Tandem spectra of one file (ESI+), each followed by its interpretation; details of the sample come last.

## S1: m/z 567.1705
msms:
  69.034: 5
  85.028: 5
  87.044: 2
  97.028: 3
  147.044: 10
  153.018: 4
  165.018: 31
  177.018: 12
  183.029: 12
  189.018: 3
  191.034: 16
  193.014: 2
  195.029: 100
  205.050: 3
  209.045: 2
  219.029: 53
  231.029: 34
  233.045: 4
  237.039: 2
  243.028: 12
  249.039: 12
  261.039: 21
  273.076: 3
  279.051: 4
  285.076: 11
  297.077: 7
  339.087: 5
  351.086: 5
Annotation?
Peaks explained: 219.029 C11H7O5+, 195.029 C9H7O5+. Ion C26H31O14+, likely [M+H]+ of C26H30O14; structure open.
Ranked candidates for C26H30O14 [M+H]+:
0.10 O=C1CC(c2ccc(O)cc2)Oc2cc(O)c(C3OC(COC4OCC(O)(CO)C4O)C(O)C(O)C3O)c(O)c21
0.09 O=C1CC(c2ccc(O)cc2)Oc2cc(O)c(C3OC(CO)C(O)C(O)C3OC3OCC(O)(CO)C3O)c(O)c21 (in silico)
0.06 O=C1CC(c2ccc(OC3OCC(O)(CO)C3O)cc2)Oc2cc(O)c(C3OC(CO)C(O)C(O)C3O)c(O)c21
0.04 O=C1CC(c2ccc(O)cc2)Oc2c1c(O)c(C1OCC(O)C(O)C1O)c(O)c2C1OC(CO)C(O)C(O)C1O
0.04 8-C-arabinopyranosyl-7-O-glucopyranosylnaringenin, O=C1CC(c2ccc(O)cc2)Oc2c1c(O)cc(OC1OC(CO)C(O)C(O)C1O)c2C1OCC(O)C(O)C1O
0.67 other

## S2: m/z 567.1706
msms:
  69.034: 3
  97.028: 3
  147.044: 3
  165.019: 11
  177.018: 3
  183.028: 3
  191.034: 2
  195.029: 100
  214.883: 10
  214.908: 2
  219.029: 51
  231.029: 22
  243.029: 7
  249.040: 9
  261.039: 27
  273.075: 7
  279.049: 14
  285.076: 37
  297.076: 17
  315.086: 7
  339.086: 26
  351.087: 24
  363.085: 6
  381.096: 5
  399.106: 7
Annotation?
Ion C26H31O14+, likely [M+H]+ of C26H30O14; structure open.
Ranked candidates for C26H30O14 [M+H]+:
0.10 O=C1CC(c2ccc(O)cc2)Oc2cc(O)c(C3OC(COC4OCC(O)(CO)C4O)C(O)C(O)C3O)c(O)c21
0.09 O=C1CC(c2ccc(O)cc2)Oc2cc(O)c(C3OC(CO)C(O)C(O)C3OC3OCC(O)(CO)C3O)c(O)c21 (in silico)
0.06 O=C1CC(c2ccc(OC3OCC(O)(CO)C3O)cc2)Oc2cc(O)c(C3OC(CO)C(O)C(O)C3O)c(O)c21
0.04 O=C1CC(c2ccc(O)cc2)Oc2c1c(O)c(C1OCC(O)C(O)C1O)c(O)c2C1OC(CO)C(O)C(O)C1O
0.04 8-C-arabinopyranosyl-7-O-glucopyranosylnaringenin, O=C1CC(c2ccc(O)cc2)Oc2c1c(O)cc(OC1OC(CO)C(O)C(O)C1O)c2C1OCC(O)C(O)C1O
0.67 other

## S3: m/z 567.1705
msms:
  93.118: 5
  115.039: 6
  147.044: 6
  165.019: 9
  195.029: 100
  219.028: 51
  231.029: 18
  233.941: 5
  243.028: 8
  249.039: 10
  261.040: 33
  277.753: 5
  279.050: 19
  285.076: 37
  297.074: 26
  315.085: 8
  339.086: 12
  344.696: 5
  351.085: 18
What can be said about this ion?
Assigned ions: 285.076 C16H13O5+, 279.050 C13H11O7+, 261.040 C13H9O6+, 231.029 C12H7O5+, 219.028 C11H7O5+, 195.029 C9H7O5+. Ion C26H31O14+, likely [M+H]+ of C26H30O14; structure open.
Ranked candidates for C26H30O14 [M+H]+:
0.10 O=C1CC(c2ccc(O)cc2)Oc2cc(O)c(C3OC(COC4OCC(O)(CO)C4O)C(O)C(O)C3O)c(O)c21
0.09 O=C1CC(c2ccc(O)cc2)Oc2cc(O)c(C3OC(CO)C(O)C(O)C3OC3OCC(O)(CO)C3O)c(O)c21 (in silico)
0.06 O=C1CC(c2ccc(OC3OCC(O)(CO)C3O)cc2)Oc2cc(O)c(C3OC(CO)C(O)C(O)C3O)c(O)c21
0.04 O=C1CC(c2ccc(O)cc2)Oc2c1c(O)c(C1OCC(O)C(O)C1O)c(O)c2C1OC(CO)C(O)C(O)C1O
0.04 8-C-arabinopyranosyl-7-O-glucopyranosylnaringenin, O=C1CC(c2ccc(O)cc2)Oc2c1c(O)cc(OC1OC(CO)C(O)C(O)C1O)c2C1OCC(O)C(O)C1O
0.67 other

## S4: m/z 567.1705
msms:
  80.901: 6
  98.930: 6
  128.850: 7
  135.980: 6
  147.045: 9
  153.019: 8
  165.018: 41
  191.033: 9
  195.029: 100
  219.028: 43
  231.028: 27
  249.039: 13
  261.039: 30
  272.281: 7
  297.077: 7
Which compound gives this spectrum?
Ion formula C26H31O14+; adduct and structure open. Class: Flavonoids.

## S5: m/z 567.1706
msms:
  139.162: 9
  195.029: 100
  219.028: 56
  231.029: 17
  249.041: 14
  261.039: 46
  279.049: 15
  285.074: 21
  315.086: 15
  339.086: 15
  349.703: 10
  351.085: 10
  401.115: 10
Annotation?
Ion C26H31O14+, likely [M+H]+ of C26H30O14; structure open.
Ranked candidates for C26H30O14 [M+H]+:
0.10 O=C1CC(c2ccc(O)cc2)Oc2cc(O)c(C3OC(COC4OCC(O)(CO)C4O)C(O)C(O)C3O)c(O)c21
0.09 O=C1CC(c2ccc(O)cc2)Oc2cc(O)c(C3OC(CO)C(O)C(O)C3OC3OCC(O)(CO)C3O)c(O)c21 (in silico)
0.06 O=C1CC(c2ccc(OC3OCC(O)(CO)C3O)cc2)Oc2cc(O)c(C3OC(CO)C(O)C(O)C3O)c(O)c21
0.04 O=C1CC(c2ccc(O)cc2)Oc2c1c(O)c(C1OCC(O)C(O)C1O)c(O)c2C1OC(CO)C(O)C(O)C1O
0.04 8-C-arabinopyranosyl-7-O-glucopyranosylnaringenin, O=C1CC(c2ccc(O)cc2)Oc2c1c(O)cc(OC1OC(CO)C(O)C(O)C1O)c2C1OCC(O)C(O)C1O
0.67 other

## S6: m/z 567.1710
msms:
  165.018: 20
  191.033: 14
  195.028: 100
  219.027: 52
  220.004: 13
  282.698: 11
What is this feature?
Fragments: 195.028 C9H7O5+, 191.033 C10H7O4+, 165.018 C8H5O4+. Ion formula C26H31O14+; adduct and structure open.

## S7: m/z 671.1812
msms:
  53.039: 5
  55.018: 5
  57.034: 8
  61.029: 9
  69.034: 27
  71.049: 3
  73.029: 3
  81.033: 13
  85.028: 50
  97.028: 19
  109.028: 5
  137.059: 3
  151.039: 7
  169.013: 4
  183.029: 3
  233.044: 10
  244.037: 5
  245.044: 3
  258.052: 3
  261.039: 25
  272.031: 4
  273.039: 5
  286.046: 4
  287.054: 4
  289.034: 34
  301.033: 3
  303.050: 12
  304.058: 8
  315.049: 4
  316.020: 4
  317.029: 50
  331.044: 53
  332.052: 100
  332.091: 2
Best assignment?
Ion formula C29H35O18+; adduct and structure open.

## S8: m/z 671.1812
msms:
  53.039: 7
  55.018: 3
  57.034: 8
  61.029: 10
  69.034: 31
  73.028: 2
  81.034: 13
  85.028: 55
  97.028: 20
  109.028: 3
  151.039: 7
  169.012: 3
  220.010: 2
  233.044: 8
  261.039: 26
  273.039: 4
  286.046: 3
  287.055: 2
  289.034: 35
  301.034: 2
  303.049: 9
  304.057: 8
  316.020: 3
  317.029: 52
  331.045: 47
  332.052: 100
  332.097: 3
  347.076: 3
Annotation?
Ion formula C29H35O18+; adduct and structure open.

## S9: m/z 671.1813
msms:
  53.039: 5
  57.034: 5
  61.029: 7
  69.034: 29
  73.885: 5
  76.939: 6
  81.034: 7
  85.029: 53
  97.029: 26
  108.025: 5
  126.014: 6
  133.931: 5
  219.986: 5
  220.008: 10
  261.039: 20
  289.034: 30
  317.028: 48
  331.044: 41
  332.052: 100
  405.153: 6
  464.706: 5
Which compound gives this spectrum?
Ion C29H35O18+, likely [M+H]+ of C29H34O18; structure open.
Ranked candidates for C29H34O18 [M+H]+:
0.21 COc1cc(-c2oc3cc(O)c(OC)c(O)c3c(=O)c2OC2OC(COC3OC(CO)C(O)C(O)C3O)C(O)C(O)C2O)ccc1O
0.79 other

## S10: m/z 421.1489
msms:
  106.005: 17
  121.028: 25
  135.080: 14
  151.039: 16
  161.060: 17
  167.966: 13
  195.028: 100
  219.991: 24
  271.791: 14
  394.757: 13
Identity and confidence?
Ion formula C21H25O9+; adduct and structure open.

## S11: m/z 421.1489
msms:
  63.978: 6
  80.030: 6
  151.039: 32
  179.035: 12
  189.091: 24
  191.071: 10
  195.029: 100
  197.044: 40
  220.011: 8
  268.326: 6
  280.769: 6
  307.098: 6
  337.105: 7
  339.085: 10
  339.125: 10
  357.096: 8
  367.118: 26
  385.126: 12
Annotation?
Ion formula C21H25O9+; adduct and structure open.

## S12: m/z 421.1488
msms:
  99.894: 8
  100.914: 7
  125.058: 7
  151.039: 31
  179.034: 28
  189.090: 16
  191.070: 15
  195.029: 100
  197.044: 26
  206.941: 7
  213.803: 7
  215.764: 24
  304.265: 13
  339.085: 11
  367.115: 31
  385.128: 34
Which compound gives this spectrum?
Fragment formulas: 385.128 C21H21O7+, 197.044 C9H9O5+, 195.029 C9H7O5+, 189.090 C12H13O2+, 179.034 C9H7O4+, 151.039 C8H7O3+. Ion formula C21H25O9+; adduct and structure open.

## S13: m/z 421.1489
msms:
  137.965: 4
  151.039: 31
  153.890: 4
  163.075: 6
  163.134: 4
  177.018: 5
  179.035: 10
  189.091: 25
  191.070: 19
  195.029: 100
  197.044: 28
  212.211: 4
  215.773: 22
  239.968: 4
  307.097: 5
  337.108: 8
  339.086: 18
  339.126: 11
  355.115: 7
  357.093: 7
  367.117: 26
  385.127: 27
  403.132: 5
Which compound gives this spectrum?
Ion formula C21H25O9+; adduct and structure open.

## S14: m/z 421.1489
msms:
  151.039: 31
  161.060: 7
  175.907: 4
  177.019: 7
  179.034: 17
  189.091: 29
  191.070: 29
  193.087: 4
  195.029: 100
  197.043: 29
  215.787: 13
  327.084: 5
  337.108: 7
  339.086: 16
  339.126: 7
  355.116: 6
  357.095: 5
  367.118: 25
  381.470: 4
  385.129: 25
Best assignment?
Peaks explained: 195.029 C9H7O5+, 191.070 C11H11O3+, 151.039 C8H7O3+. Ion formula C21H25O9+; adduct and structure open.

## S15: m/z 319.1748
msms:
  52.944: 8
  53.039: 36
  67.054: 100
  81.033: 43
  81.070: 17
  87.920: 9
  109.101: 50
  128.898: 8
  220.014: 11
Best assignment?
Ion C15H27O7+, likely [M+H]+ of C15H26O7; structure open.

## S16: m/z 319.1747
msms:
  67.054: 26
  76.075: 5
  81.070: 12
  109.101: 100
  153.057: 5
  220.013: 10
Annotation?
Ion C15H27O7+, likely [M+H]+ of C15H26O7; structure open.

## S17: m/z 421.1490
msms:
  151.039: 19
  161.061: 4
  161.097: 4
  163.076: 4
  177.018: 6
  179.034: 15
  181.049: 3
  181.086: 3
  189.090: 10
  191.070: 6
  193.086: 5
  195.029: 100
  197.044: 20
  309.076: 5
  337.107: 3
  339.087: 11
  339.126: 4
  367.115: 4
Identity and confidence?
Assigned ions: 197.044 C9H9O5+, 195.029 C9H7O5+. Ion formula C21H25O9+; adduct and structure open.

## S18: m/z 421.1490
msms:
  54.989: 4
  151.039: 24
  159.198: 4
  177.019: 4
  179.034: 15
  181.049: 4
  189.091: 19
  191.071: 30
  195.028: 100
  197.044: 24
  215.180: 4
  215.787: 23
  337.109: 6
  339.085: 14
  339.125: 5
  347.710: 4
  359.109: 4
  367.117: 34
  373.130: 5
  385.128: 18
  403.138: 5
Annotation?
Ion formula C21H25O9+; adduct and structure open.
